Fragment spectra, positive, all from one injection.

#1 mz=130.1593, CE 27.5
130.1593/100 = C8H20N+ precursor; 122.0393/1; 112.0762/25; 103.0545/1; 86.9083/1; 84.0816/11;
84.0452/11; 82.0657/1; 81.9894/1; 74.0972/35 = C4H12N+; 72.0816/1; 69.9421/1;
69.9380/2; 69.0706/2 = C5H9+; 69.0343/7; 57.0708/43 = C4H9+; 56.0503/1
Result: The ion is C8H20N+. Likely class: Organonitrogen compounds.

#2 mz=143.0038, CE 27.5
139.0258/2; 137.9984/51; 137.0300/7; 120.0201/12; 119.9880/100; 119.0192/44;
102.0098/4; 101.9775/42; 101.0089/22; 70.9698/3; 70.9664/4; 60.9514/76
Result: No annotation.

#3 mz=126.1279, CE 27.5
126.1280/100 = C8H16N+ precursor; 109.1015/2 = C8H13+; 109.0286/1; 108.9661/1; 103.0520/1; 98.0969/7 = C6H12N+;
97.0891/3; 85.0845/1; 84.0815/44 = C5H10N+; 81.0705/2 = C6H9+; 70.0659/4 = C4H8N+; 67.0551/10 = C5H7+;
65.0394/1; 56.0504/4 = C3H6N+; 55.0550/3 = C4H7+
Result: The ion is C8H16N+.
Possible structures for C8H15N [M+H]+ (probability): N-but-1-enylbutan-1-imine, CCC=CN=CCCC 13%; N-(2-methylprop-1-enyl)butan-1-imine, CCCC=NC=C(C)C 5%; none of these 82%

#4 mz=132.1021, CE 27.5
86.0971/100 = C5H12N+; 70.9656/1; 70.9619/1; 69.0707/17 = C5H9+
Result: Ion C6H14NO2+, likely [M+H]+ of C6H13NO2; structure open.
Possible structures for C6H13NO2 [M+H]+ (probability): Isoleucine, CCC(C)C(N)C(=O)O 30%; Leucine, CC(C)CC(N)C(=O)O 10%; Norleucine, CCCCC(N)C(=O)O 8%; none of these 52%

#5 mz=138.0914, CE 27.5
122.0685/1; 121.0650/100 = C8H9O+; 103.0547/9 = C8H7+; 95.0495/1; 93.0704/13 = C7H9+; 91.0549/6 = C7H7+;
53.0393/1
Result: The ion is C8H12NO+.

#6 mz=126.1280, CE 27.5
126.1280/100 = C8H16N+ precursor; 121.0169/1; 109.1016/2 = C8H13+; 103.0064/1; 98.0971/9 = C6H12N+; 97.0892/3;
84.0815/20 = C5H10N+; 83.0736/1; 81.0705/1 = C6H9+; 70.0660/3 = C4H8N+; 69.0707/1 = C5H9+; 67.0551/7 = C5H7+;
56.0504/2 = C3H6N+; 55.0550/2 = C4H7+
Result: The ion is C8H16N+.
Possible structures for C8H15N [M+H]+ (probability): N-but-1-enylbutan-1-imine, CCC=CN=CCCC 13%; N-(2-methylprop-1-enyl)butan-1-imine, CCCC=NC=C(C)C 5%; none of these 82%

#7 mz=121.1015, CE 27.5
121.1015/47 = C9H13+ precursor; 119.0858/6; 106.0784/4; 105.0703/46 = C8H9+; 105.0454/8; 103.0547/28;
95.0497/14; 93.0705/100 = C7H9+; 91.0549/48 = C7H7+; 81.0705/3; 81.0342/2; 79.0550/29 = C6H7+;
77.0394/4 = C6H5+; 67.0552/2; 65.0394/2; 55.0552/5 = C4H7+; 55.0188/2; 53.0395/16 = C4H5+;
51.0238/1
Result: The ion is C9H13+.
Possible structures for C9H14O [M+H-H2O]+ (probability): 2-methylocta-3,5,7-trien-2-ol, C=CC=CC=CC(C)(C)O 13%; nona-3,5,7-trien-2-ol, CC=CC=CC=CC(C)O 9%; 2,6-dimethylhept-5-en-3-yn-2-ol, CC(C)=CC#CC(C)(C)O 4%; none of these 74%

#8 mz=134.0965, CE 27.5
134.0966/100 = C9H12N+ precursor; 132.0807/1; 124.0828/1; 123.0795/2; 120.0768/1; 119.0733/53 = C8H9N+•;
118.0655/7 = C8H8N+; 117.0704/1; 115.0547/1; 112.0219/1; 107.0857/1; 106.0738/1;
106.0655/2; 105.0704/12 = C8H9+; 103.0547/2; 93.0705/4 = C7H9+; 91.0549/4 = C7H7+; 88.0401/1;
79.0550/2; 74.0243/2; 56.0504/1; 51.9409/1
Result: The ion is C9H12N+.
Possible structures (probability): Halostachine, CNCC(O)c1ccccc1 as [M+H-H2O]+ 8%; 2-methyl-1H-azonine, Cc1ccccccc[nH]1 as [M+H]+ 6%; 3-methyl-1H-azonine, Cc1cccccc[nH]c1 as [M+H]+ 4%; none of these 82%

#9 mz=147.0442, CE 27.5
147.0442/62 = C9H7O2+ precursor; 120.0527/2; 119.0495/100 = C8H7O+; 91.0549/81 = C7H7+; 84.0450/1; 65.0395/8 = C5H5+
Result: The ion is C9H7O2+.

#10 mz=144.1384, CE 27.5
144.1384/100 = C8H18NO+ precursor; 126.1280/55 = C8H16N+; 109.1016/3; 98.0969/4 = C6H12N+; 97.0893/1; 84.0815/87 = C5H10N+;
81.0706/2; 71.0499/2; 70.0659/4 = C4H8N+; 67.0551/15 = C5H7+; 56.0504/3; 55.0551/2
Result: Ion C8H18NO+, likely [M+H]+ of C8H17NO; structure open.

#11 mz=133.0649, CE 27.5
133.0649/100 = C9H9O+ precursor; 123.0795/4; 115.0545/4 = C9H7+; 113.0301/2; 112.0221/3; 105.0703/92 = C8H9+;
103.0547/8 = C8H7+; 91.0547/4; 81.0454/1; 79.0549/11 = C6H7+; 55.0187/3; 53.0396/2
Result: The ion is C9H9O+. Likely class: Benzene and substituted derivatives.

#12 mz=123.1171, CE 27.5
123.1171/39 = C9H15+ precursor; 118.0354/6; 106.0291/2; 105.0704/2; 100.0248/13; 96.0450/9;
95.0861/17 = C7H11+; 95.0498/20; 93.0704/2; 82.0145/3; 81.0706/100 = C6H9+; 81.0343/2;
80.0502/24; 79.0550/13 = C6H7+; 78.0345/2; 69.9714/3; 69.0707/3; 67.0551/18 = C5H7+;
57.0707/5 = C4H9+; 55.0550/4 = C4H7+; 55.0187/2; 53.0395/4 = C4H5+
Result: The ion is C9H15+.

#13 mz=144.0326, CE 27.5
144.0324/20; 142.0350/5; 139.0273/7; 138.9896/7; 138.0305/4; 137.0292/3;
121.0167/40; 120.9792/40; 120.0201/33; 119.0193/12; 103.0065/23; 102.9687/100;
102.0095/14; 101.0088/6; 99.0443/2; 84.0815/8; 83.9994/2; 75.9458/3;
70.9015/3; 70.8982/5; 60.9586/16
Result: Not annotated.

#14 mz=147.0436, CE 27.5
147.0441/66 = C9H7O2+ precursor; 119.0858/34; 119.0495/100 = C8H7O+; 117.0703/6; 105.0703/19; 91.0549/87 = C7H7+;
84.0450/7
Result: The ion is C9H7O2+.

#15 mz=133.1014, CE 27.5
133.1014/100 = C10H13+ precursor; 131.0858/7; 123.0798/6; 118.0781/6 = C9H10+•; 117.0701/5 = C9H9+; 115.0546/4;
113.0298/2; 112.0220/3; 107.0860/1; 105.0704/62 = C8H9+; 103.0549/4 = C8H7+; 95.0498/1;
93.0706/4 = C7H9+; 91.0549/14 = C7H7+; 82.0530/1; 81.0454/1; 79.0550/9 = C6H7+; 74.0241/1;
69.9271/2; 55.0548/1; 55.0185/1; 53.0392/2
Result: The ion is C10H13+.

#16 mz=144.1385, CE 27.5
144.1384/100 = C8H18NO+ precursor; 127.1313/1; 126.1280/57 = C8H16N+; 109.1015/4 = C8H13+; 98.0971/4 = C6H12N+; 97.0895/1;
85.0657/1; 84.0815/80 = C5H10N+; 81.0705/2; 71.0500/2; 70.1026/2; 70.0661/4 = C4H8N+;
67.0551/14 = C5H7+; 56.0504/2; 55.0551/1
Result: Ion C8H18NO+, likely [M+H]+ of C8H17NO; structure open.

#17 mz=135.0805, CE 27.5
135.0806/69 = C9H11O+ precursor; 120.0574/3; 119.0859/4; 119.0608/9; 119.0356/3; 117.0702/27 = C9H9+;
115.0546/31; 109.0652/12 = C7H9O+; 107.0860/76 = C8H11+; 107.0495/8 = C7H7O+; 105.0704/39 = C8H9+; 95.0499/8 = C6H7O+;
93.0705/18 = C7H9+; 92.0626/3; 91.0548/100 = C7H7+; 79.0549/60 = C6H7+; 69.0343/19 = C4H5O+; 67.0551/7 = C5H7+;
65.0394/9 = C5H5+; 55.0551/2; 55.0187/20 = C3H3O+; 53.0394/3
Result: The ion is C9H11O+.

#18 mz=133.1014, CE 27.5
133.1013/100 = C10H13+ precursor; 131.0857/5; 124.0549/1; 123.0793/5; 118.0780/7 = C9H10+•; 117.0702/5 = C9H9+;
116.0624/1; 115.0545/4; 113.0299/2; 112.0220/3; 107.0859/1; 105.0703/40 = C8H9+;
103.0547/2 = C8H7+; 95.0496/1; 93.0705/4 = C7H9+; 91.0548/12 = C7H7+; 82.0532/1; 81.0453/1;
79.0549/4 = C6H7+; 55.0551/2 = C4H7+; 53.0394/1
Result: The ion is C10H13+. Likely class: Benzene and substituted derivatives.

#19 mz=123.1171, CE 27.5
123.1171/41 = C9H15+ precursor; 121.1016/2; 100.0250/3; 96.0451/2; 95.0861/17 = C7H11+; 95.0496/7;
93.0708/1; 82.0146/1; 81.0706/100 = C6H9+; 80.0502/6; 79.0550/13 = C6H7+; 69.0707/4;
67.0551/13 = C5H7+; 57.0709/5 = C4H9+; 55.0551/3; 53.0395/1
Result: The ion is C9H15+.

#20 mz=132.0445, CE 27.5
132.0445/100 = C8H6NO+ precursor; 123.0794/1; 105.0704/4; 105.0452/1; 105.0339/1; 104.0499/48 = C7H6N+;
96.0449/1; 95.0496/2; 86.0971/10; 79.0549/1; 77.0393/1; 69.9355/1;
69.0706/1; 53.0395/2; 51.0237/1
Result: The ion is C8H6NO+.

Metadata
Organism listed for the study: Sedum alfredii
Acquired on: Q Exactive
Dataset: Reference metabolome of Sedum alfredii, several tissues, redundant spectra removed
